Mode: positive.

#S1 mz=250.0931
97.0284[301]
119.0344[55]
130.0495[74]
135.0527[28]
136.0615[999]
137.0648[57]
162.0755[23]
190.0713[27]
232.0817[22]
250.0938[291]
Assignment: Ion formula C10H12N5O3+; adduct and structure open. May be an in-source fragment. tR 17 s.
Peaks:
- 250.0938 C10H12N5O3+ (precursor)
- 136.0615 C5H6N5+
- 130.0495 C5H8NO3+
- 119.0344 C5H3N4+
- 97.0284 C5H5O2+

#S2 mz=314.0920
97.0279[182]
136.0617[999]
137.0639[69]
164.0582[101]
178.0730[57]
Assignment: [M+H]+, C11H15N5O4S, c1nc(N)c2ncn(C3OC(CS(C)=O)C(O)C3O)c2n1, 5'-Deoxy-5'-(methylsulfinyl)adenosine [level 2]. Belongs to Nucleosides, nucleotides, and analogues > 5'-deoxyribonucleosides. tR 22 s.
Peaks:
- 178.0730 C7H8N5O+
- 164.0582 C8H8N2O2+•
- 136.0617 C5H6N5+ protonated adenine
- 97.0279 C5H5O2+

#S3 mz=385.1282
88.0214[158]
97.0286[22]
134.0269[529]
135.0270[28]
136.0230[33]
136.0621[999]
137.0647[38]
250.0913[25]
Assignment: [M+H]+ of C14H20N6O5S: S-adenosylhomocysteine, Nc1ncnc2c1ncn2C1OC(CSCCC(N)C(=O)O)C(O)C1O. Likely class: 5'-deoxyribonucleosides. tR 23 s.
Peaks:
- 136.0621 C5H6N5+ protonated adenine
- 134.0269 C4H8NO2S+ (piece *SCCC(N)C(=O)O)
- 88.0214 C3H6NS+
Candidates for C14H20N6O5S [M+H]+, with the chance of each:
- S-adenosylhomocysteine, Nc1ncnc2c1ncn2C1OC(CSCCC(N)C(=O)O)C(O)C1O, p=91%
- something else, p=9%

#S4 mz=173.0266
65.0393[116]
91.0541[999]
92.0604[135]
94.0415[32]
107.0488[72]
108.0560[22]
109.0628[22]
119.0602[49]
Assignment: Neutral formula C7H8O3S ([M+H]+); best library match p-Toluenesulfonic acid, SMILES Cc1ccc(S(=O)(=O)O)cc1. Belongs to Benzenoids > Benzene and substituted derivatives. tR 43 s.
Peaks:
- 107.0488 C7H7O+
- 91.0541 C7H7+ (piece *c1ccc(C)cc1)
- 65.0393 C5H5+

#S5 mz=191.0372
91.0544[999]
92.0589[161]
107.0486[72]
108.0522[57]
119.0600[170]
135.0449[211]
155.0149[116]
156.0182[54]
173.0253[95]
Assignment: Ion formula C7H11O4S+; adduct and structure open. This ion alone may not settle the call. tR 47 s.
Peaks:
- 107.0486 C7H7O+
- 91.0544 C7H7+

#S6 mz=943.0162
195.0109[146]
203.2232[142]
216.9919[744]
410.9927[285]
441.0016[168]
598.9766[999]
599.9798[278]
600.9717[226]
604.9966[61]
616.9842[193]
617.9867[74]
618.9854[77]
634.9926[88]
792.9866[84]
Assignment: No annotation. tR 63 s.

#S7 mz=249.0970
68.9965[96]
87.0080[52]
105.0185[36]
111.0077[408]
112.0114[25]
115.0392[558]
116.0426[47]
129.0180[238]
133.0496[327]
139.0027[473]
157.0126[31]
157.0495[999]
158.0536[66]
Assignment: C10H17O7+; most likely C10H16O7 as [M+H]+. No structure assigned. tR 199 s.
Peaks:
- 157.0495 C7H9O4+
- 133.0496 C5H9O4+
- 129.0180 C5H5O4+
- 115.0392 C5H7O3+
- 111.0077 C5H3O3+
- 87.0080 C3H3O3+
- 68.9965 C3HO2+
Candidates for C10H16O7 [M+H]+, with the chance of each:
- 5-ethoxy-3-ethoxycarbonyl-3-hydroxy-5-oxopentanoic acid, CCOC(=O)CC(O)(CC(=O)O)C(=O)OCC, p=18%
- CCOC(=O)CC(O)(CC(=O)OCC)C(=O)O, p=12%
- 2-ethoxy-2-(2-ethoxy-2-oxoethyl)butanedioic acid, CCOC(=O)CC(CC(=O)O)(OCC)C(=O)O, p=3%
- something else, p=67%

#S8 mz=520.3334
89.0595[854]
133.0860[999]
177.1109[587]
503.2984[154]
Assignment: [M+NH4]+ of C22H46O12: undecaethylene glycol, OCCOCCOCCOCCOCCOCCOCCOCCOCCOCCOCCO. Likely class: Organooxygen compounds. tR 202 s.
Peaks:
- 133.0860 C6H13O3+ (piece *CCOCCOCCO)
- 89.0595 C4H9O2+ (piece *CCOCCO)
Candidates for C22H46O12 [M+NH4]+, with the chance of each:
- undecaethylene glycol, OCCOCCOCCOCCOCCOCCOCCOCCOCCOCCOCCO, p=95%
- something else, p=5%

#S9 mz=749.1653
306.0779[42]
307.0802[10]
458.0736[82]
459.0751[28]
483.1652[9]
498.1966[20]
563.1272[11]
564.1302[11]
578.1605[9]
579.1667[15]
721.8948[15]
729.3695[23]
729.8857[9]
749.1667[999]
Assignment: Ion formula C37H37N2O9S3+; adduct and structure open. tR 243 s.

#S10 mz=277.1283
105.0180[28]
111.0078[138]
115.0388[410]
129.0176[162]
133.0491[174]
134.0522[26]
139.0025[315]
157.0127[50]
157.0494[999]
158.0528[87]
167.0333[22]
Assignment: [M+H]+, C12H20O7, CCOC(=O)CC(O)(CC(=O)OCC)C(=O)OCC, Triethyl citrate [level 2]. Class: Carboxylic acids and derivatives. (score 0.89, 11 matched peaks). tR 262 s.
Peaks:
- 157.0494 C7H9O4+
- 133.0491 C5H9O4+
- 129.0176 C5H5O4+
- 115.0388 C5H7O3+
- 111.0078 C5H3O3+
- 105.0180 C3H5O4+

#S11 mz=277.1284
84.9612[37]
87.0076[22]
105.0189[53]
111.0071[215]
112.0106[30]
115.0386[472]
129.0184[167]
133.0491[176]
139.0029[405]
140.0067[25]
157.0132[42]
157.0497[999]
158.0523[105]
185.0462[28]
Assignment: [M+H]+, C12H20O7, CCOC(=O)CC(O)(CC(=O)OCC)C(=O)OCC, Triethyl citrate [level 2]. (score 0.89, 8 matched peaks). tR 296 s.
Peaks:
- 157.0497 C7H9O4+
- 133.0491 C5H9O4+
- 129.0184 C5H5O4+
- 115.0386 C5H7O3+
- 111.0071 C5H3O3+
- 105.0189 C3H5O4+
- 87.0076 C3H3O3+

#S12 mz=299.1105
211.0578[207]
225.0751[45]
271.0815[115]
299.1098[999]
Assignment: [M+Na]+ of C12H20O7: Triethyl citrate, CCOC(=O)CC(O)(CC(=O)OCC)C(=O)OCC, or an isomer much like it. tR 325 s.
Peaks:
- 299.1098 C12H20NaO7+ (precursor)
- 225.0751 C11H13O5+
- 211.0578 C8H12NaO5+
Candidates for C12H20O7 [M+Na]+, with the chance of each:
- Triethyl citrate, CCOC(=O)CC(O)(CC(=O)OCC)C(=O)OCC, p=46%
- something else, p=54%

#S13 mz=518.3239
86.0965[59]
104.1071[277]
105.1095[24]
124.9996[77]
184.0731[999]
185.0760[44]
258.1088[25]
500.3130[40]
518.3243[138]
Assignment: Level 3: LPC 18:3 | C26H48NO7P | [M+H]+. tR 365 s.
Peaks:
- 518.3243 C26H49NO7P+ (precursor)
- 184.0731 C5H15NO4P+
- 124.9996 C2H6O4P+
- 104.1071 C5H14NO+
- 86.0965 C5H12N+

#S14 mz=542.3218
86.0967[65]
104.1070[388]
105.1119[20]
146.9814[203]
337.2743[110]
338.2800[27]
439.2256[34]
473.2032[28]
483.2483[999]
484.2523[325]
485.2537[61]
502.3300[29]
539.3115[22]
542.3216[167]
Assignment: C26H50NNaO7P+; most likely C26H50NO7P as [M+Na]+. No structure assigned. tR 383 s.
Peaks:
- 542.3216 C26H50NNaO7P+ (precursor)
- 483.2483 C23H41NaO7P+
- 337.2743 C21H37O3+
- 146.9814 C2H5NaO4P+
- 104.1070 C5H14NO+
- 86.0967 C5H12N+

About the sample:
Species: Acinonyx jubatus
Acquired on: maXis
Preparation in this study: Dried stool extracted with 50% methanol, homogenized, centrifuged; UHPLC Kinetex C18 with water/acetonitrile 0.1% formic acid gradient; maXis Q-TOF, positive ESI, data-dependent MS/MS.
Material: denamarin
Project: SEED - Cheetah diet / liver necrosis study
Keywords: cheetah, liver, diet, food, fecal
Repository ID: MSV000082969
